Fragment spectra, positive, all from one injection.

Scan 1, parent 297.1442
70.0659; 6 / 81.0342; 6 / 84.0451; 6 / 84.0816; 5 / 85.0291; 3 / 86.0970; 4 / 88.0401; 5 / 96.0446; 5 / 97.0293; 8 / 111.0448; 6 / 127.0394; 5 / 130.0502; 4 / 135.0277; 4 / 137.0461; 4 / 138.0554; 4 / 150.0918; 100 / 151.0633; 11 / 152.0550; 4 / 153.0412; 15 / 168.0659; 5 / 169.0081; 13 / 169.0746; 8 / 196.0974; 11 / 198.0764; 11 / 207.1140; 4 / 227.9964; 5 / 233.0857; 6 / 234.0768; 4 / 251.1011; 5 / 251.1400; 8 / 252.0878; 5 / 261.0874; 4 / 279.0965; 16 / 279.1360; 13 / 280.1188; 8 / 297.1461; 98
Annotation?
Likely formula C14H20N2O5 ([M+H]+, ion C14H21N2O5+). (p = 0.72). Elutes at 163 s.
Fragment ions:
70.0659: C4H8N+
81.0342: C5H5O+
84.0451: C4H6NO+
84.0816: C5H10N+
88.0401: C3H6NO2+
96.0446: C5H6NO+
97.0293: C5H5O2+
111.0448: C6H7O2+
127.0394: C6H7O3+
130.0502: C5H8NO3+
150.0918: C9H12NO+
151.0633: C8H9NO2+•
168.0659: C8H10NO3+
196.0974: C10H14NO3+
198.0764: C9H12NO4+ (loss of C5H9NO)
207.1140: C11H15N2O2+ (loss of C3H6O3)
251.1400: C13H19N2O3+ (loss of CH2O2)
252.0878: C12H14NO5+ (loss of C2H7N)
279.1360: C14H19N2O4+ (loss of H2O)
280.1188: C14H18NO5+ (loss of NH3)
297.1461: C14H21N2O5+ precursor

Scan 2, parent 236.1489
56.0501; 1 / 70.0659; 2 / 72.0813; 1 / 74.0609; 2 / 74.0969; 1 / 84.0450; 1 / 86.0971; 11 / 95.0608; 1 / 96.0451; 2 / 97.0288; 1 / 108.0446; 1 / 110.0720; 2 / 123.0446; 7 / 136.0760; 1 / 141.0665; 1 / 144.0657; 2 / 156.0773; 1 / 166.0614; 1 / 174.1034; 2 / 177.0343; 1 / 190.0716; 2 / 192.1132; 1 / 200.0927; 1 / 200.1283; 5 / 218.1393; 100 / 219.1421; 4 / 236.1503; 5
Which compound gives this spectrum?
Likely formula C10H21NO5 ([M+H]+, ion C10H22NO5+). Class: Organooxygen compounds. (p = 0.96). Elutes at 161 s.
Fragment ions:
86.0971: C5H12N+
123.0446: C7H7O2+
200.1283: C10H18NO3+ (loss of 2 H2O)
218.1393: C10H20NO4+ (loss of H2O)
236.1503: C10H22NO5+ precursor

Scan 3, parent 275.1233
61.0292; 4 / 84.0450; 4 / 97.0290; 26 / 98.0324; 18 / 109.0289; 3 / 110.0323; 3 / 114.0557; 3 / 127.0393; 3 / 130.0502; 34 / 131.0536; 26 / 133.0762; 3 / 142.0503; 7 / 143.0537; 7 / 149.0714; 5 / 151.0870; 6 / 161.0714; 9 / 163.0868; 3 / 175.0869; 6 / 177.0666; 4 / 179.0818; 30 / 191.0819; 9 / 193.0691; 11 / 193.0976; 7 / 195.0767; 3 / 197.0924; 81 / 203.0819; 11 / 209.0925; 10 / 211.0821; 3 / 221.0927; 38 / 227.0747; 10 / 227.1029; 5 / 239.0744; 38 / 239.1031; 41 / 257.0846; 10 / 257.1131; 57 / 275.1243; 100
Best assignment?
Likely formula C11H18N2O6 ([M+H]+, ion C11H19N2O6+). (p = 0.98). Elutes at 161 s.
Fragment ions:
61.0292: C2H5O2+
84.0450: C4H6NO+
97.0290: C5H5O2+
130.0502: C5H8NO3+
142.0503: C6H8NO3+
149.0714: C8H9N2O+
151.0870: C8H11N2O+
161.0714: C9H9N2O+
163.0868: C9H11N2O+
175.0869: C10H11N2O+
177.0666: C9H9N2O2+ (loss of C2H10O4)
179.0818: C9H11N2O2+ (loss of C2H8O4)
191.0819: C10H11N2O2+ (loss of CH8O4)
193.0976: C10H13N2O2+ (loss of CH6O4)
197.0924: C9H13N2O3+ (loss of C2H6O3)
203.0819: C11H11N2O2+ (loss of H8O4)
209.0925: C10H13N2O3+ (loss of CH6O3)
221.0927: C11H13N2O3+ (loss of 3 H2O)
227.1029: C10H15N2O4+ (loss of CH4O2)
239.1031: C11H15N2O4+ (loss of 2 H2O)
275.1243: C11H19N2O6+ precursor

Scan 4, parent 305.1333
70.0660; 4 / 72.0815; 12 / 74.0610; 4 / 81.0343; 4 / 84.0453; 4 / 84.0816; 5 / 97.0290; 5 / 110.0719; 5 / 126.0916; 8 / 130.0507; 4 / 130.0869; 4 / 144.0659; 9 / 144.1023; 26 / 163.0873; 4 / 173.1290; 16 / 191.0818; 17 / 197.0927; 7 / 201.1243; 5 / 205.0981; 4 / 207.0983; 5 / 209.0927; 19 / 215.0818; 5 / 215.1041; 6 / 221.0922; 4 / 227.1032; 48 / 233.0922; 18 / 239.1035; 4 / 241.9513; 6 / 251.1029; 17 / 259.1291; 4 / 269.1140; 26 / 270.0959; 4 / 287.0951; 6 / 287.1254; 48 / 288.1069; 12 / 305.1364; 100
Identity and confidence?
Level 4: C12H21N2O7+. Elutes at 161 s.
Fragment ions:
70.0660: C4H8N+
72.0815: C4H10N+
74.0610: C3H8NO+
81.0343: C5H5O+
84.0453: C4H6NO+
84.0816: C5H10N+
97.0290: C5H5O2+
126.0916: C7H12NO+
130.0507: C5H8NO3+
130.0869: C6H12NO2+
144.0659: C6H10NO3+
144.1023: C7H14NO2+
163.0873: C9H11N2O+
173.1290: C8H17N2O2+
191.0818: C10H11N2O2+
197.0927: C9H13N2O3+
201.1243: C9H17N2O3+
205.0981: C11H13N2O2+
207.0983: C7H15N2O5+ (loss of C5H6O2)
209.0927: C10H13N2O3+ (loss of C2H8O4)
215.0818: C12H11N2O2+ (loss of H10O5)
215.1041: C9H15N2O4+ (loss of C3H6O3)
221.0922: C11H13N2O3+ (loss of CH8O4)
227.1032: C10H15N2O4+ (loss of C2H6O3)
233.0922: C12H13N2O3+ (loss of H8O4)
239.1035: C11H15N2O4+ (loss of CH6O3)
251.1029: C12H15N2O4+ (loss of 3 H2O)
259.1291: C11H19N2O5+ (loss of CH2O2)
269.1140: C12H17N2O5+ (loss of 2 H2O)
287.1254: C12H19N2O6+ (loss of H2O)
305.1364: C12H21N2O7+ precursor

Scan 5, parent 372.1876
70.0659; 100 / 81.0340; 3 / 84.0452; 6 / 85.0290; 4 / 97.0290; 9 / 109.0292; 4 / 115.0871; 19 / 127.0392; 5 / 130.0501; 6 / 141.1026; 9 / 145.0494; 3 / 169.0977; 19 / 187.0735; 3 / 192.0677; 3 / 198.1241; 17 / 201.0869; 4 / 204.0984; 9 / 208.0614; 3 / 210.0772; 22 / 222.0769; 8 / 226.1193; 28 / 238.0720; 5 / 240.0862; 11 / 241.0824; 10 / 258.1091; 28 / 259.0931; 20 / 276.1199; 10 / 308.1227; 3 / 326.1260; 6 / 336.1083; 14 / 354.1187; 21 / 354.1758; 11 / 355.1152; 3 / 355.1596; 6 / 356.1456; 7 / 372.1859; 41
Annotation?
Likely formula C15H25N5O6 ([M+H]+, ion C15H26N5O6+). Class: Polypeptides. (p = 0.97). Elutes at 163 s.
Fragment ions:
70.0659: C4H8N+
84.0452: C4H6NO+
85.0290: C4H5O2+
97.0290: C5H5O2+
115.0871: C5H11N2O+
127.0392: C6H7O3+
130.0501: C5H8NO3+
141.1026: C7H13N2O+
169.0977: C8H13N2O2+
198.1241: C9H16N3O2+
204.0984: C7H14N3O4+
210.0772: C10H12NO4+
222.0769: C11H12NO4+
226.1193: C10H16N3O3+
238.0720: C11H12NO5+
240.0862: C9H12N4O4+•
241.0824: C10H13N2O5+
258.1091: C10H16N3O5+
259.0931: C10H15N2O6+
276.1199: C10H18N3O6+ (loss of C5H8N2)
372.1859: C15H26N5O6+ precursor
Chance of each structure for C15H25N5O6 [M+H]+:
CC(NC(=O)C1CCCN1)C(=O)NCC(=O)NC(CCC(N)=O)C(=O)O (in silico) 0.19
Pro-Gln-Gln, NC(=O)CCC(NC(=O)C(CCC(N)=O)NC(=O)C1CCCN1)C(=O)O 0.05
not listed 0.76

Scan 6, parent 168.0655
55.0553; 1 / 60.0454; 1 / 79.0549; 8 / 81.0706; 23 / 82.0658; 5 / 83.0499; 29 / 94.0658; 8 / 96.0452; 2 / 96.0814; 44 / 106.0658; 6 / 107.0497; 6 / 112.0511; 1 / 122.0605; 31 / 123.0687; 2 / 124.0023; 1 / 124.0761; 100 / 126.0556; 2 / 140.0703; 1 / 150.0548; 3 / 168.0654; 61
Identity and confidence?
Ion formula C8H10NO3+; adduct and structure open. May be an in-source fragment. (p = 0.93). Elutes at 164 s.
Fragment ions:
79.0549: C6H7+ (loss of C2H3NO3)
81.0706: C6H9+ (loss of C2HNO3)
82.0658: C5H8N+ (loss of C3H2O3)
83.0499: C5H7O+ (loss of C3H3NO2)
94.0658: C6H8N+ (loss of C2H2O3)
96.0814: C6H10N+ (loss of C2O3)
106.0658: C7H8N+ (loss of CH2O3)
107.0497: C7H7O+ (loss of CH3NO2)
122.0605: C7H8NO+ (loss of CH2O2)
124.0761: C7H10NO+ (loss of CO2)
168.0654: C8H10NO3+ precursor

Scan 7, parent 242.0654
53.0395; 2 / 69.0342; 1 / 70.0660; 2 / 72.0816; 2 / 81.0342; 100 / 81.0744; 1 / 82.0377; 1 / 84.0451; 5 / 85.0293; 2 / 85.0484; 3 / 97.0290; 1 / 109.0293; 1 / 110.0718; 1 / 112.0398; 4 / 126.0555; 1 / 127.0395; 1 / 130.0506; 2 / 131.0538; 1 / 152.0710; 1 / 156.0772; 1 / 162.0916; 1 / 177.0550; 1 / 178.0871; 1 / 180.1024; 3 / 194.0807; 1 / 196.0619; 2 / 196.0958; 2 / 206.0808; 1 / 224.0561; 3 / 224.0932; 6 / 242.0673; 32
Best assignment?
Ion formula C10H12NO6+; adduct and structure open. (p = 0.97). Elutes at 161 s.
Fragment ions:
81.0342: C5H5O+
84.0451: C4H6NO+
242.0673: C10H12NO6+ precursor

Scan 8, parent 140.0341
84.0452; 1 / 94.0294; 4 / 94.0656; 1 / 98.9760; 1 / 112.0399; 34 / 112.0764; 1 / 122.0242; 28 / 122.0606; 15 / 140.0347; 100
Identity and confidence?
Likely formula C6H5NO3 ([M+H]+, ion C6H6NO3+). (p = 0.97). Elutes at 164 s.
Fragment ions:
94.0294: C5H4NO+ (loss of CH2O2)
112.0399: C5H6NO2+ (loss of CO)
122.0242: C6H4NO2+ (loss of H2O)
140.0347: C6H6NO3+ precursor
Chance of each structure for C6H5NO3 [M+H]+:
2-oxo-1H-pyridine-3-carboxylic acid, O=C(O)c1ccc[nH]c1=O 0.23
5-hydroxy-6-oxo-1H-pyridine-2-carbaldehyde, O=Cc1ccc(O)c(=O)[nH]1 0.04
not listed 0.73

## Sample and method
Source given for the study: cereal vinegar sediment (food)
Instrument: Q Exactive HF-X
This injection: material: cereal vinegar sediment; method: positive mode, HSS T3, Q Exactive HF-X; extract: 80% methanol
Study: LC-MS raw data for cereal vinegar sediments
